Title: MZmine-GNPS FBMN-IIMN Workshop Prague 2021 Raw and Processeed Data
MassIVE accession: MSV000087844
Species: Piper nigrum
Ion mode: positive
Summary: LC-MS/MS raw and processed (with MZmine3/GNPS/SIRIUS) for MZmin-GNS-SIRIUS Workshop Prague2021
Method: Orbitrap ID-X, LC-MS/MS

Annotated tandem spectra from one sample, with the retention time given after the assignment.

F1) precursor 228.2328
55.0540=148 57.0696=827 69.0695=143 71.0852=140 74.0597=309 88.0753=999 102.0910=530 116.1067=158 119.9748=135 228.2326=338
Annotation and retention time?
[M+H]+ of C14H29NO: Tetradecanamide, CCCCCCCCCCCCCC(N)=O, or an isomer much like it. Class: Fatty Acyls. Elutes at 784 s.
Fragment ions: m/z 55.0540 C4H7+; m/z 57.0696 C4H9+; m/z 69.0695 C5H9+; m/z 71.0852 C5H11+; m/z 74.0597 C3H8NO+; m/z 88.0753 C4H10NO+; m/z 102.0910 C5H12NO+; m/z 116.1067 C6H14NO+; m/z 228.2326 C14H30NO+ (precursor)
Ranked candidates for C14H29NO [M+H]+: Tetradecanamide, CCCCCCCCCCCCCC(N)=O: 0.91; something else: 0.09

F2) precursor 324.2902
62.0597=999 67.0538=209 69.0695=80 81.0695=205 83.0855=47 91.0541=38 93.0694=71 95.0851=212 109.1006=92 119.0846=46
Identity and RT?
Lipid NAE 18:2 (C20H37NO2, [M+H]+); chains and positions are not fixed. Elutes at 802 s.
Fragment ions: m/z 62.0597 C2H8NO+; m/z 67.0538 C5H7+; m/z 69.0695 C5H9+; m/z 81.0695 C6H9+; m/z 83.0855 C6H11+; m/z 93.0694 C7H9+; m/z 95.0851 C7H11+; m/z 109.1006 C8H13+; m/z 119.0846 C9H11+

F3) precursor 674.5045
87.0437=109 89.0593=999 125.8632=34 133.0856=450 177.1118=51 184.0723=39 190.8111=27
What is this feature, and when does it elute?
Likely formula C33H68O12 ([M+NH4]+, ion C33H72NO12+). Class: Organooxygen compounds. Elutes at 761 s.
Fragment ions: m/z 87.0437 C4H7O2+; m/z 89.0593 C4H9O2+; m/z 133.0856 C6H13O3+; m/z 177.1118 C8H17O4+
Ranked candidates for C33H68O12 [M+NH4]+: CCCCCCCCCCCOCCOCCOCCOCCOCCOCCOCCOCCOCCOCCOCCO: 0.26; CCCCCCCCCC(C)OCCOCCOCCOCCOCCOCCOCCOCCOCCOCCOCCO (in silico): 0.04; something else: 0.70

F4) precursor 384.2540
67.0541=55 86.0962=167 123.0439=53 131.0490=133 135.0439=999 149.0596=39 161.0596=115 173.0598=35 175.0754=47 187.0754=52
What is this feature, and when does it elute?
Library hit: guineensine; C24H33NO3; [M+H]+; CC(C)CNC(=O)C=CC=CCCCCCCC=Cc1ccc2c(c1)OCO2. The spectrum does not place double bonds or branches. Compound class: Organoheterocyclic compounds / Benzodioxoles. Elutes at 800 s.
Fragment ions: m/z 67.0541 C5H7+; m/z 86.0962 C5H12N+; m/z 123.0439 C7H7O2+; m/z 131.0490 C9H7O+; m/z 135.0439 C8H7O2+; m/z 149.0596 C9H9O2+; m/z 161.0596 C10H9O2+; m/z 173.0598 C11H9O2+; m/z 175.0754 C11H11O2+; m/z 187.0754 C12H11O2+

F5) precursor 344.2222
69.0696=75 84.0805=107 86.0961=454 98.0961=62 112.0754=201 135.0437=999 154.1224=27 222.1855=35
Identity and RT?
Piperolein B, C21H29NO3, [M+H]+, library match (level 2). SMILES C1CCCN(C(=O)CCCCCCC=Cc2ccc3c(c2)OCO3)C1. Belongs to Organoheterocyclic compounds / Benzodioxoles. Elutes at 737 s.
Fragment ions: m/z 69.0696 C5H9+; m/z 84.0805 C5H10N+ tetrahydropyridinium (piperidine type); m/z 86.0961 C5H12N+ (*N1CCCCC1); m/z 98.0961 C6H12N+; m/z 112.0754 C6H10NO+ (*C(=O)N1CCCCC1); m/z 135.0437 C8H7O2+; m/z 154.1224 C9H16NO+ (*CCCC(=O)N1CCCCC1); m/z 222.1855 C14H24NO+ (*C=CCCCCCCC(=O)N1CCCCC1)

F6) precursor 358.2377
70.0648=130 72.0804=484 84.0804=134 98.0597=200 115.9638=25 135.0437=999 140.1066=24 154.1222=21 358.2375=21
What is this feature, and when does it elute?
Likely formula C22H31NO3 ([M+H]+, ion C22H32NO3+). Class: Benzodioxoles. Elutes at 766 s.
Fragment ions: m/z 70.0648 C4H8N+; m/z 72.0804 C4H10N+; m/z 84.0804 C5H10N+; m/z 98.0597 C5H8NO+; m/z 135.0437 C8H7O2+; m/z 358.2375 C22H32NO3+ (precursor)
Ranked candidates for C22H31NO3 [M+H]+: O=C(CCCCCCCCC=Cc1ccc2c(c1)OCO2)N1CCCC1 (in silico): 0.21; something else: 0.79

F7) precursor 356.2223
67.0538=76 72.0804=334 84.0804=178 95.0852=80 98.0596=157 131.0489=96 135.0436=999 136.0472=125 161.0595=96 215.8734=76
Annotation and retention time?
Ion formula C22H30NO3+; adduct and structure open. Class: Benzodioxoles. Elutes at 744 s.
Fragment ions: m/z 67.0538 C5H7+; m/z 72.0804 C4H10N+; m/z 84.0804 C5H10N+; m/z 95.0852 C7H11+; m/z 98.0596 C5H8NO+; m/z 131.0489 C9H7O+; m/z 135.0436 C8H7O2+; m/z 161.0595 C10H9O2+

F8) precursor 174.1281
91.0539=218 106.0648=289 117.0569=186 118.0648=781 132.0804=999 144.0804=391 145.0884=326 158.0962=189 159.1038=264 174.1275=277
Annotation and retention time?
Likely formula C12H15N ([M+H]+, ion C12H16N+). Elutes at 734 s.
Fragment ions: m/z 91.0539 C7H7+ loss of C5H9N; m/z 106.0648 C7H8N+ loss of C5H8; m/z 117.0569 C8H7N+•; m/z 118.0648 C8H8N+ loss of C4H8; m/z 132.0804 C9H10N+ loss of C3H6; m/z 144.0804 C10H10N+ loss of C2H6; m/z 145.0884 C10H11N+•; m/z 158.0962 C11H12N+ loss of CH4; m/z 159.1038 C11H13N+•; m/z 174.1275 C12H16N+ (precursor)
Ranked candidates for C12H15N [M+H]+: 2,2,4-Trimethyl-1,2-dihydroquinoline, CC1=CC(C)(C)Nc2ccccc21: 0.45; 2,2,3-trimethyl-1H-quinoline, CC1=Cc2ccccc2NC1(C)C: 0.06; something else: 0.49

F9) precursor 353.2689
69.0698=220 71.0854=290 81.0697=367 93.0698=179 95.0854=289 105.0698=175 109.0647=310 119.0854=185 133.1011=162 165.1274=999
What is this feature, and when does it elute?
Likely formula C21H36O4 ([M+H]+, ion C21H37O4+). Elutes at 752 s.
Fragment ions: m/z 69.0698 C5H9+; m/z 71.0854 C5H11+; m/z 81.0697 C6H9+; m/z 93.0698 C7H9+; m/z 95.0854 C7H11+; m/z 105.0698 C8H9+; m/z 109.0647 C7H9O+; m/z 119.0854 C9H11+; m/z 133.1011 C10H13+; m/z 165.1274 C11H17O+

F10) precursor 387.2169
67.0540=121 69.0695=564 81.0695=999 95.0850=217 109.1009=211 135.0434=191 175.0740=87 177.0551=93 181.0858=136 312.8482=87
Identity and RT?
Likely formula C23H30O5 ([M+H]+, ion C23H31O5+). Elutes at 766 s.
Fragment ions: m/z 67.0540 C5H7+; m/z 69.0695 C5H9+; m/z 81.0695 C6H9+; m/z 95.0850 C7H11+; m/z 109.1009 C8H13+; m/z 135.0434 C8H7O2+; m/z 175.0740 C11H11O2+; m/z 181.0858 C10H13O3+
Ranked candidates for C23H30O5 [M+H]+: Bisabosqual B, CC(C)=CCCC1(C)Oc2cc(CO)c(C=O)c3c2C2C(O3)C(C)(O)CCC21: 0.24; dayaolingzhiol E, CCOC1(c2cc(O)ccc2O)C=C(CCC=C(C)CCC=C(C)C)C(=O)O1: 0.11; CC(C)=CCCC(C)=CCCC1(C)Oc2c(C=O)c(C=O)cc(O)c2CC1O: 0.04; something else: 0.61

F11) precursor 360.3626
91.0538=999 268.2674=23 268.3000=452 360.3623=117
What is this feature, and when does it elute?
Ion formula C25H46N+; adduct and structure open. Class: Benzene and substituted derivatives. Elutes at 773 s.
Fragment ions: m/z 91.0538 C7H7+; m/z 268.3000 C18H38N+ loss of C7H8; m/z 360.3623 C25H46N+ (precursor)

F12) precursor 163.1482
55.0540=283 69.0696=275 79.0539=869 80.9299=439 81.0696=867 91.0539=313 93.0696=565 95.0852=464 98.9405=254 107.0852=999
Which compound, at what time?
Ion formula C12H19+; adduct and structure open. Elutes at 748 s.
Fragment ions: m/z 55.0540 C4H7+; m/z 69.0696 C5H9+ loss of C7H10; m/z 79.0539 C6H7+ loss of C6H12; m/z 81.0696 C6H9+ loss of C6H10; m/z 91.0539 C7H7+ loss of C5H12; m/z 93.0696 C7H9+ loss of C5H10; m/z 95.0852 C7H11+ loss of C5H8; m/z 107.0852 C8H11+ loss of C4H8

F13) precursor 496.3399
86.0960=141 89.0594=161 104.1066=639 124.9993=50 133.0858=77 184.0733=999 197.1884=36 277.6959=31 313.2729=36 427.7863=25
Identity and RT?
LPC 16:0, C24H50NO7P, [M+H]+; lysophosphatidylcholine by its class-specific fragments. Elutes at 744 s.
Fragment ions: m/z 86.0960 C5H12N+; m/z 104.1066 C5H14NO+; m/z 124.9993 C2H6O4P+; m/z 184.0733 C5H15NO4P+

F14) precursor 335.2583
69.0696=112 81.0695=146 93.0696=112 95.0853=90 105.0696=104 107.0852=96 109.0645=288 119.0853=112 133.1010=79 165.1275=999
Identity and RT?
Likely formula C21H34O3 ([M+H]+, ion C21H35O3+). Elutes at 752 s.
Fragment ions: m/z 69.0696 C5H9+; m/z 81.0695 C6H9+; m/z 93.0696 C7H9+; m/z 95.0853 C7H11+; m/z 105.0696 C8H9+; m/z 107.0852 C8H11+; m/z 109.0645 C7H9O+; m/z 119.0853 C9H11+; m/z 133.1010 C10H13+; m/z 165.1275 C11H17O+

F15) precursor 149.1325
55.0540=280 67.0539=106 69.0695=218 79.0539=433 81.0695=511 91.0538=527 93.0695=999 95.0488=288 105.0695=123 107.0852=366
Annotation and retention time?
Ion formula C11H17+; adduct and structure open. Elutes at 748 s.
Fragment ions: m/z 55.0540 C4H7+ loss of C7H10; m/z 67.0539 C5H7+ loss of C6H10; m/z 69.0695 C5H9+ loss of C6H8; m/z 79.0539 C6H7+ loss of C5H10; m/z 81.0695 C6H9+ loss of C5H8; m/z 91.0538 C7H7+ loss of C4H10; m/z 93.0695 C7H9+ loss of C4H8; m/z 105.0695 C8H9+ loss of C3H8; m/z 107.0852 C8H11+ loss of C3H6

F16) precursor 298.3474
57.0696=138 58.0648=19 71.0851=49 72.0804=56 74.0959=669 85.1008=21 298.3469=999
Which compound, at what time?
Ion formula C20H44N+; adduct and structure open. Elutes at 738 s.
Fragment ions: m/z 57.0696 C4H9+; m/z 71.0851 C5H11+; m/z 72.0804 C4H10N+; m/z 74.0959 C4H12N+; m/z 298.3469 C20H44N+ (precursor)

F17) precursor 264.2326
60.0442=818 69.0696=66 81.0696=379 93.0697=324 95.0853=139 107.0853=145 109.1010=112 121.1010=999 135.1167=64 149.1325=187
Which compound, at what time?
Ion formula C17H30NO+; adduct and structure open. Class: Prenol lipids. Elutes at 723 s.
Fragment ions: m/z 60.0442 C2H6NO+; m/z 69.0696 C5H9+; m/z 81.0696 C6H9+; m/z 93.0697 C7H9+; m/z 95.0853 C7H11+; m/z 107.0853 C8H11+; m/z 109.1010 C8H13+; m/z 121.1010 C9H13+; m/z 135.1167 C10H15+; m/z 149.1325 C11H17+
Ranked candidates for C17H29NO [M+H]+: CC(=O)NC1(C)CCC(C(C)=CC=CC(C)C)CC1: 0.16; CC(=O)NC(C)(CCC=C(C)C)C1CC=C(C)CC1 (in silico): 0.06; CC(=O)NC12CCCC(C)(CCC3C1CC3(C)C)C2: 0.04; something else: 0.74

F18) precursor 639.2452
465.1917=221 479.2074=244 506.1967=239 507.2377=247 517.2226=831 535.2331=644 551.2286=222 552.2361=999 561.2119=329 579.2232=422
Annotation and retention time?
Likely formula C35H34N4O8 ([M+H]+, ion C35H35N4O8+). Class: Tetrapyrroles and derivatives. Elutes at 793 s.
Fragment ions: m/z 465.1917 C28H25N4O3+; m/z 479.2074 C29H27N4O3+; m/z 506.1967 C32H28NO5+; m/z 552.2361 C34H34NO6+ loss of CHN3O2; m/z 561.2119 C33H29N4O5+ loss of C2H6O3; m/z 579.2232 C33H31N4O6+ loss of C2H4O2
